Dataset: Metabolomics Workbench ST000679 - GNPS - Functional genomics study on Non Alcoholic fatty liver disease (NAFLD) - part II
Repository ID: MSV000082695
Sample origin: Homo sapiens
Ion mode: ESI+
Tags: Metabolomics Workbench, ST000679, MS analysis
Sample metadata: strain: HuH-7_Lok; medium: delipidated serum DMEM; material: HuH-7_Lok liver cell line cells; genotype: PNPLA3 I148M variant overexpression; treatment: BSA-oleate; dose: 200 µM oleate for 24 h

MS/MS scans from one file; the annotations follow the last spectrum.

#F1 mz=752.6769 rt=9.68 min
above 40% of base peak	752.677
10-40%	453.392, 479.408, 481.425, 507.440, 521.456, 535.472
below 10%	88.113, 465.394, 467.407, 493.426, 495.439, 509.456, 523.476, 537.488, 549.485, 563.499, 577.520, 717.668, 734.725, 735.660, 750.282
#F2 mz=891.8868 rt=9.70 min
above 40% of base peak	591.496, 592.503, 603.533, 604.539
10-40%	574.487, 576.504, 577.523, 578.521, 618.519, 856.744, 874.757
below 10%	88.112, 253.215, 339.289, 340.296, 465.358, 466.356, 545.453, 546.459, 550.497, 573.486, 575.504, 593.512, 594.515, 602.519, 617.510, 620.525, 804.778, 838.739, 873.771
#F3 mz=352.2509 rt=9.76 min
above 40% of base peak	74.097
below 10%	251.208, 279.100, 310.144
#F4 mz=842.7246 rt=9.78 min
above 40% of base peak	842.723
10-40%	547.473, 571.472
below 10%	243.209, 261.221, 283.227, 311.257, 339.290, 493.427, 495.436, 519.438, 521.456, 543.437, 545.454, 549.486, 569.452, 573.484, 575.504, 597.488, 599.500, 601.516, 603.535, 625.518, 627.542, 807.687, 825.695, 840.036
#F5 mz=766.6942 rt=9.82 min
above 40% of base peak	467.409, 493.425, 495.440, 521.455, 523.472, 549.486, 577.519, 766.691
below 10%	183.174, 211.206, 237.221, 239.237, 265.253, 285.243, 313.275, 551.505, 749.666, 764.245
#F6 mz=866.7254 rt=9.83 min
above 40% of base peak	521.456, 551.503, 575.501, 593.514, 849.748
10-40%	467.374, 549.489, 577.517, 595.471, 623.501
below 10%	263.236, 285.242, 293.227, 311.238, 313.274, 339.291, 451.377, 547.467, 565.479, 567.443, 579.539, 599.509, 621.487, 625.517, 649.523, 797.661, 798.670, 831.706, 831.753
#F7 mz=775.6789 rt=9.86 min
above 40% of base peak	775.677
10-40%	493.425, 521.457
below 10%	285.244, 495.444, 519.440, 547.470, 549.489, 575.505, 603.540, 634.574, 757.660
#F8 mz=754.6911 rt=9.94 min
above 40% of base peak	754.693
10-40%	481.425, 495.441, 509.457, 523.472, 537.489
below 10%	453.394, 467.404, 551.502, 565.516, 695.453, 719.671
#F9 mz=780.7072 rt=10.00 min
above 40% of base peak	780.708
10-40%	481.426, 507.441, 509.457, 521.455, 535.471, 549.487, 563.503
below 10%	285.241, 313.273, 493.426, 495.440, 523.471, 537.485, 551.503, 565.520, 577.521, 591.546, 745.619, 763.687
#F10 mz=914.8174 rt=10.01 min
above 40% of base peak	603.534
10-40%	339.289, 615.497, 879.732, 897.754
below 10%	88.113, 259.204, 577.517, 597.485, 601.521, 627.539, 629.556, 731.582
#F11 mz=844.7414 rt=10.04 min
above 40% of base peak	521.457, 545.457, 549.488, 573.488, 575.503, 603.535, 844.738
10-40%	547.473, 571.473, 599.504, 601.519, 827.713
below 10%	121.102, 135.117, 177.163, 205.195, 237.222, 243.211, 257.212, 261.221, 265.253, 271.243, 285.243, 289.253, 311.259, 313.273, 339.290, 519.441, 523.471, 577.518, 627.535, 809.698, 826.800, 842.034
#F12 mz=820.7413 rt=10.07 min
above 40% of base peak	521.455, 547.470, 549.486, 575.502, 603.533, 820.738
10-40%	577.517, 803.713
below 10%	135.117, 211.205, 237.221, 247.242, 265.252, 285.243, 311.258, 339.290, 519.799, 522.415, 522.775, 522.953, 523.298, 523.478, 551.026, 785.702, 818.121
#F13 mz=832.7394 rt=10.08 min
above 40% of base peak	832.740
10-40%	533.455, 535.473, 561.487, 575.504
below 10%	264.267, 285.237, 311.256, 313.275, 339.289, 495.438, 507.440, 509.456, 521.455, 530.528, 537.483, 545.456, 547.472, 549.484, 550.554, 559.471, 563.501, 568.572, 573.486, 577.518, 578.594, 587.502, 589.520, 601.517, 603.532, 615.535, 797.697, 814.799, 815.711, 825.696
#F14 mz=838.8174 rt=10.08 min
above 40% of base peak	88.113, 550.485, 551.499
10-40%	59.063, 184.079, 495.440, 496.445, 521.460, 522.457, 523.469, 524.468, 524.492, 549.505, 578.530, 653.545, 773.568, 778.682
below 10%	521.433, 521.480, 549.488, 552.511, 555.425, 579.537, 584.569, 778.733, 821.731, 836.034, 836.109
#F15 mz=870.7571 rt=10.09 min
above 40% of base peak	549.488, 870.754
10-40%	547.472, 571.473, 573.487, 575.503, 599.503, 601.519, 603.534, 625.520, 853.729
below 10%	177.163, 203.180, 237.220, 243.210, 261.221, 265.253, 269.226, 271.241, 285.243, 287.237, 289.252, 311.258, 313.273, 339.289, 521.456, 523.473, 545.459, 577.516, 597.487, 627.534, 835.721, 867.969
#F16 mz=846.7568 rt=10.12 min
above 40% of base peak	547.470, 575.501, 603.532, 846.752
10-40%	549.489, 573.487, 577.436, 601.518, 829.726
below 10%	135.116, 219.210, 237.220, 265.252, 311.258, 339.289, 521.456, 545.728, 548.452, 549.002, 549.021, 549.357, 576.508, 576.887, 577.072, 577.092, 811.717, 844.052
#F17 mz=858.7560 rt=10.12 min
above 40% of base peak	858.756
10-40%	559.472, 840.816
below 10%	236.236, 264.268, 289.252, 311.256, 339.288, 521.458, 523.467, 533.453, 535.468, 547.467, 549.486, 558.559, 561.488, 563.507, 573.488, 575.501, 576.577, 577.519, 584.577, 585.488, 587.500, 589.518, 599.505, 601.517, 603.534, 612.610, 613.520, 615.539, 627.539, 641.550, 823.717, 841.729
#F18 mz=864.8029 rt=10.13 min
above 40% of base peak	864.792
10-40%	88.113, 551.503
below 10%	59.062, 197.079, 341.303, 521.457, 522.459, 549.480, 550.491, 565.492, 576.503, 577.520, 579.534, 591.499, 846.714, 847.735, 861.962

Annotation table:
F1 (752.6769): Lipid: TG 43:1 (C46H86O6, [M+NH4]+). Only the total of carbons and double bonds is known.
Peak formulas, by exact mass: 453.392 C28H53O4+; 467.407 C29H55O4+; 479.408 C30H55O4+; 481.425 C30H57O4+; 493.426 C31H57O4+; 495.439 C31H59O4+; 507.440 C32H59O4+; 509.456 C32H61O4+; 521.456 C33H61O4+; 523.476 C33H63O4+; 535.472 C34H63O4+; 537.488 C34H65O4+; 549.485 C35H65O4+; 577.520 C37H69O4+ (C9H21NO2 lost); 752.677 C46H90NO6+ precursor
F2 (891.8868): No annotation.
F3 (352.2509): Ion formula C20H34NO4+; adduct and structure open. Confidence 0.95.
Peak formulas, by exact mass: 74.097 C4H12N+
F4 (842.7246): Lipid: TG 50:5 (C53H92O6, [M+NH4]+). Only the total of carbons and double bonds is known.
Peak formulas, by exact mass: 261.221 C18H29O+; 311.257 C19H35O3+; 339.290 C21H39O3+; 493.427 C31H57O4+; 519.438 C33H59O4+; 521.456 C33H61O4+; 543.437 C35H59O4+; 545.454 C35H61O4+; 547.473 C35H63O4+; 549.486 C35H65O4+; 571.472 C37H63O4+; 573.484 C37H65O4+; 575.504 C37H67O4+; 597.488 C39H65O4+; 599.500 C39H67O4+; 601.516 C39H69O4+; 603.535 C39H71O4+; 625.518 C41H69O4+; 807.687 C53H91O5+ (H2O + NH3 lost); 825.695 C53H93O6+ (NH3 lost); 842.723 C53H96NO6+ precursor
F5 (766.6942): Level 3: TG 44:1 | C47H88O6 | [M+NH4]+.
Peak formulas, by exact mass: 211.206 C14H27O+; 467.409 C29H55O4+; 493.425 C31H57O4+; 495.440 C31H59O4+; 521.455 C33H61O4+; 523.472 C33H63O4+; 549.486 C35H65O4+; 551.505 C35H67O4+; 577.519 C37H69O4+ (C10H23NO2 lost); 749.666 C47H89O6+ (NH3 lost); 766.691 C47H92NO6+ precursor
F6 (866.7254): Lipid: TG 52:7 (C55H92O6, [M+NH4]+).
Peak formulas, by exact mass: 311.238 C22H31O+; 313.274 C19H37O3+; 451.377 C28H51O4+; 467.374 C28H51O5+; 521.456 C33H61O4+; 549.489 C35H65O4+; 551.503 C35H67O4+; 565.479 C35H65O5+; 575.501 C37H67O4+; 577.517 C37H69O4+; 593.514 C37H69O5+; 595.471 C39H63O4+; 621.487 C41H65O4+; 623.501 C41H67O4+; 797.661 C51H89O6+ (C4H7N lost); 798.670 C54H88NO3+ (CH8O3 lost)
F7 (775.6789): C49H91O6+; most likely C49H90O6 as [M+H]+. No structure assigned. Likely class: Glycerolipids.
Peak formulas, by exact mass: 493.425 C31H57O4+; 495.444 C31H59O4+; 519.440 C33H59O4+; 521.457 C33H61O4+; 547.470 C35H63O4+; 549.489 C35H65O4+; 575.505 C37H67O4+; 775.677 C49H91O6+ precursor
F8 (754.6911): [M+NH4]+ of TG 43:0, C46H88O6 (rule-based lipid annotation). Sum composition; the individual chains are not resolved.
Peak formulas, by exact mass: 453.394 C28H53O4+; 481.425 C30H57O4+; 495.441 C31H59O4+; 509.457 C32H61O4+; 523.472 C33H63O4+; 537.489 C34H65O4+; 551.502 C35H67O4+; 565.516 C36H69O4+ (C10H23NO2 lost); 754.693 C46H92NO6+ precursor
F9 (780.7072): triacylglycerol; TG 45:1; C48H90O6; [M+NH4]+. Sum composition; the individual chains are not resolved.
Peak formulas, by exact mass: 481.426 C30H57O4+; 493.426 C31H57O4+; 495.440 C31H59O4+; 507.441 C32H59O4+; 509.457 C32H61O4+; 521.455 C33H61O4+; 523.471 C33H63O4+; 535.471 C34H63O4+; 537.485 C34H65O4+; 549.487 C35H65O4+; 551.503 C35H67O4+; 563.503 C36H67O4+; 577.521 C37H69O4+; 780.708 C48H94NO6+ precursor
F10 (914.8174): Level 3: TG 55:4 | C58H104O6 | [M+NH4]+.
Peak formulas, by exact mass: 88.113 C5H14N+; 339.289 C21H39O3+; 601.521 C39H69O4+; 603.534 C39H71O4+; 615.497 C39H67O5+
F11 (844.7414): Level 3: TG 50:4 | C53H94O6 | [M+NH4]+.
Peak formulas, by exact mass: 243.211 C18H27+; 261.221 C18H29O+; 271.243 C20H31+; 285.243 C17H33O3+; 289.253 C20H33O+; 311.259 C19H35O3+; 313.273 C19H37O3+; 339.290 C21H39O3+; 521.457 C33H61O4+; 523.471 C33H63O4+; 545.457 C35H61O4+; 547.473 C35H63O4+; 549.488 C35H65O4+; 571.473 C37H63O4+; 573.488 C37H65O4+; 575.503 C37H67O4+; 577.518 C37H69O4+; 599.504 C39H67O4+; 601.519 C39H69O4+; 603.535 C39H71O4+; 627.535 C41H71O4+; 809.698 C53H93O5+ (H2O + NH3 lost); 827.713 C53H95O6+ (NH3 lost); 844.738 C53H98NO6+ precursor
F12 (820.7413): Lipid: TG 48:2 (C51H94O6, [M+NH4]+).
Peak formulas, by exact mass: 237.221 C16H29O+; 265.252 C18H33O+; 521.455 C33H61O4+; 547.470 C35H63O4+; 549.486 C35H65O4+; 575.502 C37H67O4+; 577.517 C37H69O4+; 603.533 C39H71O4+; 803.713 C51H95O6+ (NH3 lost); 820.738 C51H98NO6+ precursor
F13 (832.7394): [M+NH4]+ of TG 49:3, C52H94O6 (rule-based lipid annotation). Sum composition; the individual chains are not resolved.
Peak formulas, by exact mass: 339.289 C21H39O3+; 507.440 C32H59O4+; 509.456 C32H61O4+; 521.455 C33H61O4+; 533.455 C34H61O4+; 535.473 C34H63O4+; 547.472 C35H63O4+; 549.484 C35H65O4+; 550.554 C36H72NO2+; 559.471 C36H63O4+; 561.487 C36H65O4+; 563.501 C36H67O4+; 573.486 C37H65O4+; 575.504 C37H67O4+; 577.518 C37H69O4+; 587.502 C38H67O4+; 589.520 C38H69O4+; 601.517 C39H69O4+; 603.532 C39H71O4+; 797.697 C52H93O5+ (H2O + NH3 lost); 815.711 C52H95O6+ (NH3 lost); 832.740 C52H98NO6+ precursor
F14 (838.8174): No annotation.
F15 (870.7571): Lipid: TG 52:5 (C55H96O6, [M+NH4]+).
Peak formulas, by exact mass: 203.180 C15H23+; 243.210 C18H27+; 261.221 C18H29O+; 269.226 C20H29+; 271.241 C20H31+; 285.243 C17H33O3+; 287.237 C20H31O+; 289.252 C20H33O+; 311.258 C19H35O3+; 313.273 C19H37O3+; 339.289 C21H39O3+; 547.472 C35H63O4+; 549.488 C35H65O4+; 571.473 C37H63O4+; 573.487 C37H65O4+; 575.503 C37H67O4+; 577.516 C37H69O4+; 597.487 C39H65O4+; 599.503 C39H67O4+; 601.519 C39H69O4+; 603.534 C39H71O4+; 625.520 C41H69O4+; 627.534 C41H71O4+; 835.721 C55H95O5+ (H2O + NH3 lost); 853.729 C55H97O6+ (NH3 lost); 870.754 C55H100NO6+ precursor
F16 (846.7568): Ion formula C53H100NO6+; adduct and structure open. Likely class: Glycerolipids.
Peak formulas, by exact mass: 237.220 C16H29O+; 265.252 C18H33O+; 311.258 C19H35O3+; 339.289 C21H39O3+; 547.470 C35H63O4+; 549.489 C35H65O4+; 573.487 C37H65O4+; 575.501 C37H67O4+; 601.518 C39H69O4+; 603.532 C39H71O4+; 829.726 C53H97O6+ (NH3 lost); 846.752 C53H100NO6+ precursor
F17 (858.7560): [M+NH4]+ of TG 51:4, C54H96O6 (rule-based lipid annotation). Sum composition; the individual chains are not resolved.
Peak formulas, by exact mass: 264.268 C18H34N+; 339.288 C21H39O3+; 521.458 C33H61O4+; 535.468 C34H63O4+; 549.486 C35H65O4+; 558.559 C38H72NO+; 559.472 C36H63O4+; 561.488 C36H65O4+; 573.488 C37H65O4+; 575.501 C37H67O4+; 577.519 C37H69O4+; 584.577 C40H74NO+; 585.488 C38H65O4+; 587.500 C38H67O4+; 589.518 C38H69O4+; 599.505 C39H67O4+; 601.517 C39H69O4+; 603.534 C39H71O4+; 612.610 C42H78NO+; 613.520 C40H69O4+; 823.717 C54H95O5+ (H2O + NH3 lost); 841.729 C54H97O6+ (NH3 lost); 858.756 C54H100NO6+ precursor
F18 (864.8029): Ion formula C54H106NO6+; adduct and structure open. Likely class: Glycerolipids. Confidence 0.98.
Peak formulas, by exact mass: 341.303 C21H41O3+; 521.457 C33H61O4+; 551.503 C35H67O4+; 577.520 C37H69O4+; 579.534 C37H71O4+; 864.792 C54H106NO6+ precursor
